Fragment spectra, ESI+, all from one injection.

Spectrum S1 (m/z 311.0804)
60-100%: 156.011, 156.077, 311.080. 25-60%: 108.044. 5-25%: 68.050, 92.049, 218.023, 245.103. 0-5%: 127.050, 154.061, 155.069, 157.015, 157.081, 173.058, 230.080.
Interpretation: Putatively Sulfadimethoxine (C12H14N4O4S, [M+H]+): COc1cc(NS(=O)(=O)c2ccc(N)cc2)nc(OC)n1. Class: Benzene and substituted derivatives. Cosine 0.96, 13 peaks. Eluted at 3.6 min.
Assigned peaks: m/z 311.080 precursor; m/z 245.103 C12H13N4O2+ (H2O2S lost); m/z 218.023 C6H8N3O4S+ (piece *S(=O)(=O)Nc1cc(OC)nc(OC)n1); m/z 156.077 C6H10N3O2+ (piece *Nc1cc(OC)nc(OC)n1); m/z 156.011 C6H6NO2S+ (piece *S(=O)(=O)c1ccc(N)cc1); m/z 154.061 C6H8N3O2+ (piece *Nc1cc(OC)nc(OC)n1); m/z 127.050 C5H7N2O2+; m/z 108.044 C6H6NO+; m/z 92.049 C6H6N+ (piece *c1ccc(N)cc1)

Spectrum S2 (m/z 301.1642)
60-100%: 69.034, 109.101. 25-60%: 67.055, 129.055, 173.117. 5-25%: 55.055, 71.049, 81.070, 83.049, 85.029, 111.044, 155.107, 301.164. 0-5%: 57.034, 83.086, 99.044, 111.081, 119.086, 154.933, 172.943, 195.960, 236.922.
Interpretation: Ion formula C15H25O6+; adduct and structure open. (p = 0.97). Eluted at 3.8 min.
Assigned peaks: m/z 301.164 precursor; m/z 173.117 C9H17O3+; m/z 155.107 C9H15O2+; m/z 129.055 C6H9O3+; m/z 111.081 C7H11O+; m/z 111.044 C6H7O2+; m/z 109.101 C8H13+; m/z 85.029 C4H5O2+; m/z 83.049 C5H7O+; m/z 81.070 C6H9+; m/z 71.049 C4H7O+; m/z 69.034 C4H5O+; m/z 67.055 C5H7+; m/z 55.055 C4H7+

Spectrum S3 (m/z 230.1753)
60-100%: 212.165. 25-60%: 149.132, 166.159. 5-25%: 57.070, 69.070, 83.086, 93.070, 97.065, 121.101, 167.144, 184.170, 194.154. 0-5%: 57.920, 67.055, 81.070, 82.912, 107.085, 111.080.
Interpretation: Likely formula C12H23NO3 ([M+H]+, ion C12H24NO3+). Likely class: Fatty Acyls. (p = 0.97). Eluted at 3.9 min.
Structure candidates for C12H23NO3 [M+H]+, most likely first: 0.21 12-amino-12-oxododecanoic acid, NC(=O)CCCCCCCCCCC(=O)O (in silico); 0.79 other
Assigned peaks: m/z 212.165 C12H22NO2+ (H2O lost); m/z 194.154 C12H20NO+ (2 H2O lost); m/z 184.170 C11H22NO+ (CH2O2 lost); m/z 167.144 C11H19O+ (CH5NO2 lost); m/z 166.159 C11H20N+ (CH2O2 + H2O lost); m/z 149.132 C11H17+ (CH7NO3 lost); m/z 121.101 C9H13+; m/z 107.085 C8H11+; m/z 97.065 C6H9O+; m/z 93.070 C7H9+; m/z 83.086 C6H11+; m/z 81.070 C6H9+; m/z 69.070 C5H9+; m/z 57.070 C4H9+

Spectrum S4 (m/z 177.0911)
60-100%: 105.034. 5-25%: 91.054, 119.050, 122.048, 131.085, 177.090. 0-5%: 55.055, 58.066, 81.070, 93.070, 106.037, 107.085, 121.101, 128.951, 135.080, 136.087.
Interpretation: Ion formula C11H13O2+; adduct and structure open. (p = 1.00). Eluted at 4.0 min.
Assigned peaks: m/z 177.090 precursor; m/z 131.085 C10H11+ (CH2O2 lost); m/z 119.050 C8H7O+ (C3H6O lost); m/z 105.034 C7H5O+ (C4H8O lost); m/z 91.054 C7H7+ (C4H6O2 lost)

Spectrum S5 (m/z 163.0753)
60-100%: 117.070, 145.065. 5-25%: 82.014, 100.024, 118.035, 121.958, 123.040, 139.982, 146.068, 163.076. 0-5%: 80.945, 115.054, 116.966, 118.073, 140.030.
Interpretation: Likely formula C10H10O2 ([M+H]+, ion C10H11O2+). (p = 0.98). Eluted at 4.0 min.
Assigned peaks: m/z 163.076 precursor; m/z 145.065 C10H9O+ (H2O lost); m/z 117.070 C9H9+ (CH2O2 lost)

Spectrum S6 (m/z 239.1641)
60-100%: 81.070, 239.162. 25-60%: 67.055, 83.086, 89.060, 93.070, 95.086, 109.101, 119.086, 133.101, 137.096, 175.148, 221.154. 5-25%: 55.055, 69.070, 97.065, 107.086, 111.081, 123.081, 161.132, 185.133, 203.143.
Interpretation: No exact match. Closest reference: FA 13:1;O2 ([M+H-H2O]+ 227.1642), shifted by +12.0000 (+C). That gives C14H23O3+. The link is tentative. Eluted at 4.1 min.
Assigned peaks: m/z 239.162 precursor; m/z 175.148 C13H19+ (CH2O2 + H2O lost); m/z 137.096 C9H13O+; m/z 133.101 C10H13+; m/z 123.081 C8H11O+; m/z 119.086 C9H11+; m/z 111.081 C7H11O+; m/z 109.101 C8H13+; m/z 107.086 C8H11+; m/z 97.065 C6H9O+; m/z 95.086 C7H11+; m/z 93.070 C7H9+; m/z 83.086 C6H11+; m/z 81.070 C6H9+; m/z 69.070 C5H9+; m/z 67.055 C5H7+; m/z 55.055 C4H7+

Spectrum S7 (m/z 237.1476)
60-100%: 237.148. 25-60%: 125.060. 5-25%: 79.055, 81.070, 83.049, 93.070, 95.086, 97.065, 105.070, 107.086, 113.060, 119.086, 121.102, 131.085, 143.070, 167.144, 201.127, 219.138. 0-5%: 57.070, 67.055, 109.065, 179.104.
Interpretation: Tentative composition C14H21O3+. (p = 0.89). Eluted at 4.1 min.
Assigned peaks: m/z 237.148 precursor; m/z 219.138 C14H19O2+ (H2O lost); m/z 201.127 C14H17O+ (2 H2O lost); m/z 167.144 C11H19O+ (C3H2O2 lost); m/z 143.070 C7H11O3+ (C7H10 lost); m/z 131.085 C10H11+; m/z 125.060 C7H9O2+; m/z 121.102 C9H13+; m/z 119.086 C9H11+; m/z 113.060 C6H9O2+; m/z 109.065 C7H9O+; m/z 107.086 C8H11+; m/z 105.070 C8H9+; m/z 97.065 C6H9O+; m/z 95.086 C7H11+; m/z 93.070 C7H9+; m/z 83.049 C5H7O+; m/z 81.070 C6H9+; m/z 79.055 C6H7+; m/z 67.055 C5H7+; m/z 57.070 C4H9+

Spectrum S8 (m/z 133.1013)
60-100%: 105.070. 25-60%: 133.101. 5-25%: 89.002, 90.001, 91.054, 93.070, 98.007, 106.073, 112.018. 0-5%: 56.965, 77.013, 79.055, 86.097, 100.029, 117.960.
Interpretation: Ion formula C10H13+; adduct and structure open. (p = 1.00). Eluted at 4.2 min.
Assigned peaks: m/z 133.101 precursor; m/z 105.070 C8H9+ (C2H4 lost); m/z 93.070 C7H9+ (C3H4 lost); m/z 91.054 C7H7+ (C3H6 lost); m/z 79.055 C6H7+ (C4H6 lost)

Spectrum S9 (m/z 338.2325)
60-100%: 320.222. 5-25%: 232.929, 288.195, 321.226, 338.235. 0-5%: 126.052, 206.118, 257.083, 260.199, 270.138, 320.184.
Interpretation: Likely formula C19H31NO4 ([M+H]+, ion C19H32NO4+). (p = 0.98). Eluted at 4.2 min.
Structure candidates for C19H31NO4 [M+H]+, most likely first: 0.48 CCCCCC(O)C=Cc1ocnc1CCCCCCC(=O)OC; 0.03 COC1CCC2CC3N(C)CCC4(C(C)C(=O)CCC34O)C2C1O; 0.49 other
Assigned peaks: m/z 338.235 precursor; m/z 320.222 C19H30NO3+ (H2O lost); m/z 288.195 C18H26NO2+ (CH6O2 lost); m/z 206.118 C12H16NO2+

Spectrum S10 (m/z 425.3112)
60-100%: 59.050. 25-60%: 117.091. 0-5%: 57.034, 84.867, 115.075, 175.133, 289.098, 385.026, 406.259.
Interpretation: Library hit: PPG (7); C21H44O8; [M+H]+; CC(O)COC(C)COC(C)COC(C)COC(C)COC(C)COC(C)CO. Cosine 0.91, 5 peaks. Eluted at 4.2 min.
Assigned peaks: m/z 175.133 C9H19O3+; m/z 117.091 C6H13O2+; m/z 115.075 C6H11O2+; m/z 59.050 C3H7O+; m/z 57.034 C3H5O+

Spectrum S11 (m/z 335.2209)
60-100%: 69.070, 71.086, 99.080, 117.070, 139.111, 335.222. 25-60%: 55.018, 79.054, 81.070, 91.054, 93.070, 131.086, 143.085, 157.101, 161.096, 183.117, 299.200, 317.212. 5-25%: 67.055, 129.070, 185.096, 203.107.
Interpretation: Ion formula C20H31O4+; adduct and structure open. (p = 1.00). Eluted at 4.2 min.
Assigned peaks: m/z 335.222 precursor; m/z 317.212 C20H29O3+ (H2O lost); m/z 299.200 C20H27O2+ (2 H2O lost); m/z 203.107 C13H15O2+; m/z 183.117 C14H15+; m/z 161.096 C11H13O+; m/z 157.101 C12H13+; m/z 143.085 C11H11+; m/z 139.111 C9H15O+; m/z 131.086 C10H11+; m/z 129.070 C10H9+; m/z 117.070 C9H9+; m/z 99.080 C6H11O+; m/z 93.070 C7H9+; m/z 91.054 C7H7+; m/z 81.070 C6H9+; m/z 79.054 C6H7+; m/z 71.086 C5H11+; m/z 69.070 C5H9+; m/z 67.055 C5H7+; m/z 55.018 C3H3O+

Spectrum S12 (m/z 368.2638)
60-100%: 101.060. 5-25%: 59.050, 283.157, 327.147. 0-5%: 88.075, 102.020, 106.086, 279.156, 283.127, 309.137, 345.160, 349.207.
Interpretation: Likely formula C17H34O7 ([M+NH4]+, ion C17H38NO7+). Likely class: Organooxygen compounds. (p = 0.98). Eluted at 4.3 min.
Structure candidates for C17H34O7 [M+NH4]+, most likely first: 0.07 CC(=O)OCC(C)OCC(C)OCC(C)OCC(C)OCC(C)O (in silico); 0.05 CC(=O)OC(C)COC(C)COC(C)COC(C)COC(C)CO (in silico); 0.88 other
Assigned peaks: m/z 101.060 C5H9O2+; m/z 59.050 C3H7O+

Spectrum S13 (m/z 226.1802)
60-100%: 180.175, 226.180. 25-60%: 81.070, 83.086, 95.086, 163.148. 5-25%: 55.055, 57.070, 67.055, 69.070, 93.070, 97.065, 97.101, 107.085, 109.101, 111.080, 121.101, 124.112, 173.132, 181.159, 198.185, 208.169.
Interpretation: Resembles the [M+H-H2O]+ spectrum of FA 13:1;O2 (m/z 227.1642); the precursor differs by +HN -O. Ion formula C13H24NO2+. Suggests O replaced by NH (such as acid to amide). Treat the relationship as a lead only. Eluted at 4.3 min.
Assigned peaks: m/z 226.180 precursor; m/z 181.159 C12H21O+ (CH3NO lost); m/z 180.175 C12H22N+ (CH2O2 lost); m/z 163.148 C12H19+ (CH5NO2 lost); m/z 124.112 C8H14N+; m/z 121.101 C9H13+; m/z 111.080 C7H11O+; m/z 109.101 C8H13+; m/z 107.085 C8H11+; m/z 97.101 C7H13+; m/z 97.065 C6H9O+; m/z 95.086 C7H11+; m/z 93.070 C7H9+; m/z 83.086 C6H11+; m/z 81.070 C6H9+; m/z 69.070 C5H9+; m/z 67.055 C5H7+; m/z 57.070 C4H9+; m/z 55.055 C4H7+

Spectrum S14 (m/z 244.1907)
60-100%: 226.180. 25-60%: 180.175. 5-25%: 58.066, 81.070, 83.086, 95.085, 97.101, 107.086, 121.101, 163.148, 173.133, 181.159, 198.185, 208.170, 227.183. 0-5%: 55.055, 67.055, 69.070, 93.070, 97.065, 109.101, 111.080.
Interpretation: Likely formula C13H25NO3 ([M+H]+, ion C13H26NO3+). Likely class: Fatty Acyls. (p = 0.98). Eluted at 4.3 min.
Structure candidates for C13H25NO3 [M+H]+, most likely first: 0.21 13-amino-13-oxotridecanoic acid, NC(=O)CCCCCCCCCCCC(=O)O (in silico); 0.79 other
Assigned peaks: m/z 226.180 C13H24NO2+ (H2O lost); m/z 208.170 C13H22NO+ (2 H2O lost); m/z 198.185 C12H24NO+ (CH2O2 lost); m/z 181.159 C12H21O+ (CH5NO2 lost); m/z 180.175 C12H22N+ (CH2O2 + H2O lost); m/z 173.133 C13H17+ (H9NO3 lost); m/z 163.148 C12H19+ (CH7NO3 lost); m/z 121.101 C9H13+; m/z 107.086 C8H11+; m/z 97.101 C7H13+; m/z 95.085 C7H11+; m/z 93.070 C7H9+; m/z 83.086 C6H11+; m/z 81.070 C6H9+; m/z 67.055 C5H7+; m/z 58.066 C3H8N+

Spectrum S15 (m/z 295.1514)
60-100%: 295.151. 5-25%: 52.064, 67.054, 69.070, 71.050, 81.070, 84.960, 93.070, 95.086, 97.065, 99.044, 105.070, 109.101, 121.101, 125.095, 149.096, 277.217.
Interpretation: Ion formula C14H24NaO5+; adduct and structure open. Another ion of the same compound would help confirm this. (p = 0.96). Eluted at 4.3 min.
Assigned peaks: m/z 295.151 precursor; m/z 149.096 C10H13O+; m/z 121.101 C9H13+; m/z 109.101 C8H13+; m/z 105.070 C8H9+; m/z 99.044 C5H7O2+; m/z 97.065 C6H9O+; m/z 95.086 C7H11+; m/z 93.070 C7H9+; m/z 81.070 C6H9+; m/z 71.050 C4H7O+; m/z 69.070 C5H9+; m/z 67.054 C5H7+

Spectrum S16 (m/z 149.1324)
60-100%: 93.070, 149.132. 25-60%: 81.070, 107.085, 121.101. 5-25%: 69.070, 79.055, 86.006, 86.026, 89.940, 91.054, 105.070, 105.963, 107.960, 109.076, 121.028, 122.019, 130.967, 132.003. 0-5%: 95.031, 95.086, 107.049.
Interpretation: Ion formula C11H17+; adduct and structure open. (p = 1.00). Eluted at 4.3 min.
Assigned peaks: m/z 149.132 precursor; m/z 121.101 C9H13+ (C2H4 lost); m/z 107.085 C8H11+ (C3H6 lost); m/z 105.070 C8H9+ (C3H8 lost); m/z 95.086 C7H11+ (C4H6 lost); m/z 93.070 C7H9+ (C4H8 lost); m/z 91.054 C7H7+ (C4H10 lost); m/z 81.070 C6H9+ (C5H8 lost); m/z 79.055 C6H7+ (C5H10 lost); m/z 69.070 C5H9+ (C6H8 lost)

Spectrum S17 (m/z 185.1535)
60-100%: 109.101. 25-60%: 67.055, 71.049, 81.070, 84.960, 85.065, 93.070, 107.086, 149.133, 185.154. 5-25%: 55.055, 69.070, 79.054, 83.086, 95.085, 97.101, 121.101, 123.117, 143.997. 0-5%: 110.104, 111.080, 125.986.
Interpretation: Ion formula C11H21O2+; adduct and structure open. (p = 1.00). Eluted at 4.3 min.
Structure candidates, most likely first: 0.11 undecane-2,10-dione, CC(=O)CCCCCCCC(C)=O as [M+H]+; 0.04 4,6-dihydroxy-9-methyldecan-2-one, CC(=O)CC(O)CC(O)CCC(C)C as [M+H-H2O]+; 0.85 other
Assigned peaks: m/z 185.154 precursor; m/z 149.133 C11H17+ (2 H2O lost); m/z 123.117 C9H15+ (C2H6O2 lost); m/z 121.101 C9H13+ (C2H8O2 lost); m/z 111.080 C7H11O+ (C4H10O lost); m/z 109.101 C8H13+ (C3H8O2 lost); m/z 107.086 C8H11+ (C3H10O2 lost); m/z 97.101 C7H13+ (C4H8O2 lost); m/z 95.085 C7H11+ (C4H10O2 lost); m/z 93.070 C7H9+ (C4H12O2 lost); m/z 85.065 C5H9O+; m/z 83.086 C6H11+; m/z 81.070 C6H9+; m/z 79.054 C6H7+; m/z 71.049 C4H7O+; m/z 69.070 C5H9+; m/z 67.055 C5H7+; m/z 55.055 C4H7+

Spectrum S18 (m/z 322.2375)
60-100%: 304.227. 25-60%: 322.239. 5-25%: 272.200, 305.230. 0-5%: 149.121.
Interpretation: Likely formula C19H31NO3 ([M+H]+, ion C19H32NO3+). (p = 0.99). Eluted at 4.4 min.
Assigned peaks: m/z 322.239 precursor; m/z 304.227 C19H30NO2+ (H2O lost); m/z 272.200 C18H26NO+ (CH6O2 lost)

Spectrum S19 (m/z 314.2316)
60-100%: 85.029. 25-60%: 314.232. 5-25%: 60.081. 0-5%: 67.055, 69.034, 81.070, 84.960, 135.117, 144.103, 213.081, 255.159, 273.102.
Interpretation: Lipid: CAR 10:1 (C17H31NO4, [M+H]+). Eluted at 4.4 min.
Assigned peaks: m/z 314.232 precursor; m/z 255.159 C14H23O4+ (C3H9N lost); m/z 135.117 C10H15+; m/z 85.029 C4H5O2+; m/z 60.081 C3H10N+

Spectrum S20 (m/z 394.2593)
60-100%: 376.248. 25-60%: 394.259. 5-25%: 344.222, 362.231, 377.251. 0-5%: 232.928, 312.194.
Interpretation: Likely formula C22H35NO5 ([M+H]+, ion C22H36NO5+). Likely class: Prenol lipids. (p = 0.99). Eluted at 4.5 min.
Assigned peaks: m/z 394.259 precursor; m/z 376.248 C22H34NO4+ (H2O lost); m/z 362.231 C21H32NO4+ (CH4O lost); m/z 344.222 C21H30NO3+ (CH6O2 lost)

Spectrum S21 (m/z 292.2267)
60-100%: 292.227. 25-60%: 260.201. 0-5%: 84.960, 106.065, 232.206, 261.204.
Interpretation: Likely formula C18H29NO2 ([M+H]+, ion C18H30NO2+). (p = 0.96). Eluted at 4.5 min.
Assigned peaks: m/z 292.227 precursor; m/z 260.201 C17H26NO+ (CH4O lost); m/z 232.206 C16H26N+ (C2H4O2 lost)

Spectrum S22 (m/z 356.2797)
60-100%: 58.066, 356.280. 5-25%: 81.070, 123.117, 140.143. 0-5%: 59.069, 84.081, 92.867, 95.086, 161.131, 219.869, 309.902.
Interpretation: Ion formula C20H38NO4+; adduct and structure open. (p = 1.00). Eluted at 4.5 min.
Assigned peaks: m/z 356.280 precursor; m/z 140.143 C9H18N+; m/z 123.117 C9H15+; m/z 81.070 C6H9+; m/z 58.066 C3H8N+

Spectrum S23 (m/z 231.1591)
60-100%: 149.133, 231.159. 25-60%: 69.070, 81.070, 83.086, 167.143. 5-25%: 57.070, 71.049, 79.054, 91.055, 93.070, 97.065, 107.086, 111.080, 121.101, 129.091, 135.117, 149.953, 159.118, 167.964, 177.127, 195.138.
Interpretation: [M+H]+ of C12H22O4. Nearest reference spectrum Dodecanedioic acid, O=C(O)CCCCCCCCCCC(=O)O; the fit is partial, so an isomer is as likely. The spectrum does not place double bonds or branches. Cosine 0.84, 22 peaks. Eluted at 4.5 min.
Assigned peaks: m/z 231.159 precursor; m/z 195.138 C12H19O2+ (2 H2O lost); m/z 177.127 C12H17O+ (3 H2O lost); m/z 167.143 C11H19O+ (CH2O2 + H2O lost); m/z 159.118 C12H15+ (H8O4 lost); m/z 149.133 C11H17+ (CH6O4 lost); m/z 135.117 C10H15+ (C2H8O4 lost); m/z 129.091 C7H13O2+; m/z 121.101 C9H13+; m/z 111.080 C7H11O+; m/z 107.086 C8H11+; m/z 97.065 C6H9O+; m/z 93.070 C7H9+; m/z 91.055 C7H7+; m/z 83.086 C6H11+; m/z 81.070 C6H9+; m/z 79.054 C6H7+; m/z 71.049 C4H7O+; m/z 69.070 C5H9+; m/z 57.070 C4H9+

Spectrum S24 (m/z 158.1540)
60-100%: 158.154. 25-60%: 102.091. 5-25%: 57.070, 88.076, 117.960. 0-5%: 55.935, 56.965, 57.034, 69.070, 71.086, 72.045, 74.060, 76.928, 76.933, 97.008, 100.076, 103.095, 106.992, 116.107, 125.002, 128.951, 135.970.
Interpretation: Likely formula C9H19NO ([M+H]+, ion C9H20NO+). (p = 0.96). Eluted at 4.6 min.
Assigned peaks: m/z 158.154 precursor; m/z 116.107 C6H14NO+ (C3H6 lost); m/z 102.091 C5H12NO+ (C4H8 lost); m/z 88.076 C4H10NO+ (C5H10 lost); m/z 74.060 C3H8NO+ (C6H12 lost); m/z 71.086 C5H11+ (C4H9NO lost); m/z 57.070 C4H9+; m/z 57.034 C3H5O+

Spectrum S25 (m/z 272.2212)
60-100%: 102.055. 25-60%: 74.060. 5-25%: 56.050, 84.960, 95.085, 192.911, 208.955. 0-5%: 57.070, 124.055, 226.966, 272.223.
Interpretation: Ion formula C15H30NO3+; adduct and structure open. Likely class: Carboxylic acids and derivatives. (p = 0.99). Eluted at 4.6 min.
Assigned peaks: m/z 272.223 precursor; m/z 102.055 C4H8NO2+; m/z 95.085 C7H11+; m/z 74.060 C3H8NO+; m/z 56.050 C3H6N+

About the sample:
Organism: Mus musculus
Instrument: Q Exactive
Treatment: control (no sleep deprivation)
Strain: C57BL/6N
Health: healthy
Extract: methanol-water (4:1)
Material: serum
Method: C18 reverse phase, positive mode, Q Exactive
Project: ONR Primary - plasma
